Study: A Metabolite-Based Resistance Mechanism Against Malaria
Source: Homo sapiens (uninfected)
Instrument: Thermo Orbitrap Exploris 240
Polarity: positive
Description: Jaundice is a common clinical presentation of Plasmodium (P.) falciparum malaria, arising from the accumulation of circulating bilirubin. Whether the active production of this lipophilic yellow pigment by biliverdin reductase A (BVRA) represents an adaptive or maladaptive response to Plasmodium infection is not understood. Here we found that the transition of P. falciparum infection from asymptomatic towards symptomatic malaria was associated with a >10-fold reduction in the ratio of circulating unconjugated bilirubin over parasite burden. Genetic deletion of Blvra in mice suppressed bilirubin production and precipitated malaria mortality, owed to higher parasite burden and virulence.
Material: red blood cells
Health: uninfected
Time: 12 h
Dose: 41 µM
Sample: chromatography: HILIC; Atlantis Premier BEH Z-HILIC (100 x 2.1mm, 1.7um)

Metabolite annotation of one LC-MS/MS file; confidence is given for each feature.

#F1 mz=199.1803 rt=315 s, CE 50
strong (>30%): 72.044 [C3H6NO+] 74.097 [C4H12N+] 93.010 100.076 [C5H10NO+ (loss of C6H13N)] 199.180 [precursor]
Annotation: Likely formula C11H22N2O ([M+H]+, ion C11H23N2O+). Class: Organic carbonic acids and derivatives. Confidence 0.93.
Possible structures for C11H22N2O [M+H]+ (probability): 3-cyclohexyl-1,1-diethylurea, CCN(CC)C(=O)NC1CCCCC1, p=20%; other, p=80%

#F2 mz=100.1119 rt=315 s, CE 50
strong (>30%): 55.054 [C4H7+ (loss of C2H7N)] 83.086 [C6H11+ (loss of NH3)] 100.112 [precursor]
medium (5-30%): 78.015
Annotation: Composition C6H14N+; not identified further. Confidence 1.00.

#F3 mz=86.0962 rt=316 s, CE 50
strong (>30%): 44.049 [C2H6N+ (loss of C3H6)] 86.096 [precursor]
medium (5-30%): 41.038 [C3H5+ (loss of C2H7N)] 42.034 [C2H4N+ (loss of C3H8)] 43.054 [C3H7+ (loss of C2H5N)] 69.070 [C5H9+ (loss of NH3)]
weak (<5%): 41.024 61.924
Annotation: Composition C5H12N+; not identified further. May be an in-source fragment. Confidence 1.00.

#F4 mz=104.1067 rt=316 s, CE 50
strong (>30%): 104.107 [precursor]
medium (5-30%): 45.033 [C2H5O+ (loss of C3H9N)] 58.066 [C3H8N+ (loss of C2H6O)] 60.081 [C3H10N+ (loss of C2H4O)]
weak (<5%): 91.094
Annotation: Composition C5H14NO+; not identified further. Class: Organonitrogen compounds. Confidence 1.00.

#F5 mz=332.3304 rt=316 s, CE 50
strong (>30%): 58.065 [C3H8N+] 91.054 [C7H7+] 332.331 [precursor]
medium (5-30%): 240.268 [C16H34N+ (loss of C7H8)]
Annotation: [M]+ of C23H42N: Benzyl-dimethyl-tetradecylammonium, CCCCCCCCCCCCCC[N+](C)(C)Cc1ccccc1, or an isomer much like it. Class: Benzene and substituted derivatives. Confidence 0.97.
Possible structures for C23H42N [M]+ (probability): Benzyl-dimethyl-tetradecylammonium, CCCCCCCCCCCCCC[N+](C)(C)Cc1ccccc1, p=97%; other, p=3%

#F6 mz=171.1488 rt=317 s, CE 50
strong (>30%): 46.065 [C2H8N+] 55.054 [C4H7+] 72.044 [C3H6NO+ (loss of C6H13N)] 83.086 [C6H11+ from *C1CCCCC1] 89.071 [C3H9N2O+ (loss of C6H10)] 171.150 [precursor]
medium (5-30%): 106.079 111.089
Annotation: Best structure, with high confidence: 3-Cyclohexyl-1,1-dimethylurea, CN(C)C(=O)NC1CCCCC1 (C9H18N2O, [M+H]+). Class: Organic carbonic acids and derivatives. Confidence 0.92.
Possible structures for C9H18N2O [M+H]+ (probability): 3-Cyclohexyl-1,1-dimethylurea, CN(C)C(=O)NC1CCCCC1, p=92%; other, p=8%

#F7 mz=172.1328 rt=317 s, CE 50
strong (>30%): 172.133 [precursor]
medium (5-30%): 58.065 [C3H8N+] 126.101
weak (<5%): 63.041 67.054 [C5H7+] 81.069 [C6H9+ (loss of C3H9NO2)] 98.096 [C6H12N+ (loss of C3H6O2)] 109.101 [C8H13+ (loss of CH5NO2)] 114.091 [C6H12NO+ (loss of C3H6O)]
Annotation: Composition C9H18NO2+; not identified further. Confidence 1.00.

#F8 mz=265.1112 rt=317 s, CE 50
strong (>30%): 122.071 [C6H8N3+]
medium (5-30%): 81.045 [C4H5N2+] 144.048 [C6H10NOS+]
weak (<5%): 80.050 160.805
Annotation: Composition C12H17N4OS+; not identified further. Class: Diazines. Confidence 1.00.

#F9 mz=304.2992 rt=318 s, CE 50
strong (>30%): 58.065 [C3H8N+] 91.054 [C7H7+] 304.299 [precursor]
medium (5-30%): 212.237 [C14H30N+ (loss of C7H8)]
weak (<5%): 98.045 137.061 155.859 158.036
Annotation: Composition C21H38N+; not identified further. Class: Benzene and substituted derivatives. Confidence 1.00.

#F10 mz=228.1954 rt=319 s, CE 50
strong (>30%): 55.054 [C4H7+] 95.085 [C7H11+] 109.101 [C8H13+]
Annotation: Composition C13H26NO2+; not identified further. Confidence 0.99.

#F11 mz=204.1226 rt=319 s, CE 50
strong (>30%): 85.028 [C4H5O2+ acylcarnitine marker]
medium (5-30%): 60.081 [C3H10N+ protonated trimethylamine] 145.049 [C6H9O4+ (loss of C3H9N)] 204.123 [precursor]
weak (<5%): 57.033 [C3H5O+] 144.102 [C7H14NO2+ (loss of C2H4O2)]
Annotation: [M+H]+, C9H17NO4, CC(=O)OC(CC(=O)[O-])C[N+](C)(C)C, Acetylcarnitine [level 2] In shorthand, CAR 2:0. Class: Lipids and lipid-like molecules / Fatty Acyls.

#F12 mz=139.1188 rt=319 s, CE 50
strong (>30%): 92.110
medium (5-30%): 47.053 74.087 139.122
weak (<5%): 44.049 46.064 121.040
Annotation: Not annotated.

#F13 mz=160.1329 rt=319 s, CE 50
strong (>30%): 55.054 [C4H7+] 60.081 [C3H10N+] 101.060 [C5H9O2+ (loss of C3H9N)] 160.133 [precursor]
medium (5-30%): 59.049 [C3H7O+] 98.097 [C6H12N+ (loss of C2H6O2)] 112.011
Annotation: Composition C8H18NO2+; not identified further. Confidence 1.00.

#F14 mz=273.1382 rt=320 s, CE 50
strong (>30%): 75.041 128.061 [C10H8+•] 167.073 [C12H9N+•] 180.081 [C13H10N+ (loss of C6H7N)]
Annotation: Composition C19H17N2+; not identified further. Confidence 0.93.
Possible structures for C19H16N2 [M+H]+ (probability): N=C1C=CC(=C(c2ccccc2)c2ccc(N)cc2)C=C1, p=40%; other, p=60%

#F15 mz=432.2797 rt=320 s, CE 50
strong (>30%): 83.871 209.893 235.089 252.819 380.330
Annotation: No confident match or formula.

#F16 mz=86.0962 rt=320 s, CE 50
strong (>30%): 44.049 [C2H6N+ (loss of C3H6)] 69.070 [C5H9+ (loss of NH3)] 86.096 [precursor]
medium (5-30%): 41.038 [C3H5+ (loss of C2H7N)] 57.057
weak (<5%): 42.034 [C2H4N+ (loss of C3H8)] 58.065 [C3H8N+ (loss of C2H4)]
Annotation: Composition C5H12N+; not identified further. May be an in-source fragment. Confidence 1.00.

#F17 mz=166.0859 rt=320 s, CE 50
strong (>30%): 120.081 [C8H10N+ (loss of CH2O2)]
medium (5-30%): 71.941 103.054 [C8H7+ (loss of CH5NO2)] 112.037 166.086 [precursor]
Annotation: Likely formula C9H11NO2 ([M+H]+, ion C9H12NO2+). Confidence 0.97.
Possible structures for C9H11NO2 [M+H]+ (probability): Phenylalanine, NC(Cc1ccccc1)C(=O)O, p=37%; other, p=63%

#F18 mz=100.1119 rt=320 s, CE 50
strong (>30%): 100.112 [precursor]
medium (5-30%): 55.054 [C4H7+ (loss of C2H7N)] 83.085 [C6H11+ (loss of NH3)]
Annotation: Composition C6H14N+; not identified further. Confidence 1.00.

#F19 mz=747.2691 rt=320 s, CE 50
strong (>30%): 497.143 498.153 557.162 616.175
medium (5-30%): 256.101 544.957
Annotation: Unassigned.

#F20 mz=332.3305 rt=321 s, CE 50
strong (>30%): 58.065 [C3H8N+] 91.054 [C7H7+] 332.331 [precursor]
medium (5-30%): 240.268 [C16H34N+ (loss of C7H8)]
Annotation: [M]+ of C23H42N: Benzyl-dimethyl-tetradecylammonium, CCCCCCCCCCCCCC[N+](C)(C)Cc1ccccc1, or an isomer much like it. Class: Benzene and substituted derivatives. Confidence 0.97.
Possible structures for C23H42N [M]+ (probability): Benzyl-dimethyl-tetradecylammonium, CCCCCCCCCCCCCC[N+](C)(C)Cc1ccccc1, p=97%; other, p=3%

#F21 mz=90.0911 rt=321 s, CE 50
strong (>30%): 44.049 [C2H6N+ (loss of C2H6O)] 72.081 [C4H10N+ (loss of H2O)] 90.091 [precursor]
medium (5-30%): 57.014
Annotation: Likely formula C4H11NO ([M+H]+, ion C4H12NO+). Class: Organonitrogen compounds. Confidence 0.99.
Possible structures for C4H11NO [M+H]+ (probability): Dimethylethanolamine, CN(C)CCO, p=38%; 2-(ethylamino)ethanol, CCNCCO, p=12%; 3-(methylamino)propan-1-ol, CNCCCO, p=4%; other, p=46%

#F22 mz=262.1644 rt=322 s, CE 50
strong (>30%): 85.028 [C4H5O2+]
medium (5-30%): 59.049 [C3H7O+] 60.081 [C3H10N+] 145.049 [C6H9O4+] 262.164 [precursor]
weak (<5%): 57.033 144.102 185.081
Annotation: [M+H]+ of CAR 5:0;O, C12H23NO5 (rule-based lipid annotation). The places of the oxygens and of any double bond are not determined.

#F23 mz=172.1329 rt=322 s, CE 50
strong (>30%): 172.133 [precursor]
medium (5-30%): 58.065 [C3H8N+] 67.054 [C5H7+] 126.101
weak (<5%): 51.947 98.096 [C6H12N+ (loss of C3H6O2)] 109.101 [C8H13+ (loss of CH5NO2)] 140.964
Annotation: Composition C9H18NO2+; not identified further. Confidence 1.00.

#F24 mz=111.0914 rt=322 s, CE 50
strong (>30%): 111.092 [precursor]
medium (5-30%): 70.065 [C4H8N+ (loss of C2H3N)]
weak (<5%): 83.060 [C4H7N2+ (loss of C2H4)] 87.919
Annotation: Composition C6H11N2+; not identified further. Confidence 0.99.

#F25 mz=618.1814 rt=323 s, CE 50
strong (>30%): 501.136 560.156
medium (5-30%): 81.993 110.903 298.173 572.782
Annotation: Not annotated.

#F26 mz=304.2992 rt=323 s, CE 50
strong (>30%): 58.065 [C3H8N+] 91.054 [C7H7+] 304.299 [precursor]
medium (5-30%): 212.237 [C14H30N+ (loss of C7H8)]
weak (<5%): 260.851 271.091
Annotation: Composition C21H38N+; not identified further. Class: Benzene and substituted derivatives. Confidence 1.00.

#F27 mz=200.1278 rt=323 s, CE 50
strong (>30%): 200.128 [precursor]
medium (5-30%): 67.054 [C5H7+] 88.076 [C4H10NO+] 95.049 [C6H7O+] 182.118 [C10H16NO2+ (loss of H2O)]
weak (<5%): 70.065 [C4H8N+] 100.076 [C5H10NO+] 113.059 [C6H9O2+ (loss of C4H9NO)] 128.107 [C7H14NO+ (loss of C3H4O2)] 164.107 [C10H14NO+ (loss of 2 H2O)]
Annotation: Composition C10H18NO3+; not identified further. Confidence 1.00.

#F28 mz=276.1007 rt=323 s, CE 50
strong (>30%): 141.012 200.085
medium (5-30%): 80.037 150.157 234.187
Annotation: No confident match or formula.

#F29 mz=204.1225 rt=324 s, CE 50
strong (>30%): 85.028 [C4H5O2+]
medium (5-30%): 60.081 [C3H10N+] 145.049 [C6H9O4+ (loss of C3H9N)] 204.123 [precursor]
weak (<5%): 57.033 144.102
Annotation: Composition C9H18NO4+; not identified further. Class: Carboxylic acids and derivatives. Confidence 1.00.

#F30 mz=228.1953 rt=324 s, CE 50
strong (>30%): 67.054 [C5H7+] 81.070 [C6H9+] 95.085 [C7H11+] 109.102 [C8H13+]
Annotation: Composition C13H26NO2+; not identified further. Confidence 1.00.

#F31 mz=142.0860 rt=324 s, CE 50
strong (>30%): 142.086 [precursor]
medium (5-30%): 70.065 [C4H8N+ (loss of C3H4O2)] 82.065 [C5H8N+ (loss of C2H4O2)] 120.993 124.076 [C7H10NO+ (loss of H2O)]
Annotation: Composition C7H12NO2+; not identified further. Confidence 1.00.
Possible structures for C7H11NO2 [M+H]+ (probability): 3-oxa-9-azabicyclo[3.3.1]nonan-7-one, O=C1CC2COCC(C1)N2, p=6%; CC(=O)C1=CCC(O)CN1 (in silico), p=4%; other, p=90%

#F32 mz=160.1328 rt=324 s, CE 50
strong (>30%): 55.054 [C4H7+] 60.081 [C3H10N+] 101.060 [C5H9O2+ (loss of C3H9N)] 160.134 [precursor]
Annotation: Composition C8H18NO2+; not identified further. Confidence 1.00.

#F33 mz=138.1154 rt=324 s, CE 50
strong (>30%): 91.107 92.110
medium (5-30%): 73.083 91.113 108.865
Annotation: No confident match or formula.

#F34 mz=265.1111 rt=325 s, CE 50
strong (>30%): 122.071 [C6H8N3+ from *Cc1cnc(C)[nH]c1=N]
medium (5-30%): 81.045 [C4H5N2+] 144.048 [C6H10NOS+]
weak (<5%): 80.050 [C5H6N+] 113.029
Annotation: Putatively Thiamine (C12H17N4OS, [M]+): Cc1ncc(C[n+]2csc(CCO)c2C)c(=N)[nH]1 Stereochemistry is not determined. Class: Organoheterocyclic compounds > Diazines.

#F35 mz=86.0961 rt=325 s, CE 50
strong (>30%): 44.049 [C2H6N+ (loss of C3H6)] 69.070 [C5H9+ (loss of NH3)] 86.096 [precursor]
medium (5-30%): 41.038 [C3H5+ (loss of C2H7N)] 57.057
weak (<5%): 42.034 50.920 56.049 58.065 [C3H8N+ (loss of C2H4)] 67.054
Annotation: Composition C5H12N+; not identified further. May be an in-source fragment. Confidence 1.00.

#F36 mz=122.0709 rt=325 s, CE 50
strong (>30%): 42.034 [C2H4N+ (loss of C4H4N2)] 81.045 [C4H5N2+ (loss of C2H3N)] 122.071 [precursor]
medium (5-30%): 43.055
Annotation: Composition C6H8N3+; not identified further. Confidence 1.00.

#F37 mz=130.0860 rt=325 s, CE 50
strong (>30%): 57.070 [C4H9+ (loss of C2H3NO2)] 74.096 [C4H12N+ (loss of C2O2)] 84.081 [C5H10N+ (loss of CH2O2)] 130.086 [precursor]
medium (5-30%): 41.039 [C3H5+ (loss of C3H7NO2)]
Annotation: Likely formula C6H11NO2 ([M+H]+, ion C6H12NO2+). Confidence 0.96.
Possible structures for C6H11NO2 [M+H]+ (probability): Pipecolic acid, O=C(O)C1CCCCN1, p=21%; 2-imino-4-methylpentanoic acid, CC(C)CC(=N)C(=O)O, p=3%; other, p=76%

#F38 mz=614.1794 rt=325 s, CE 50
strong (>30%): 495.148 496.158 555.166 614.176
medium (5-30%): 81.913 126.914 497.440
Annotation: Not annotated.
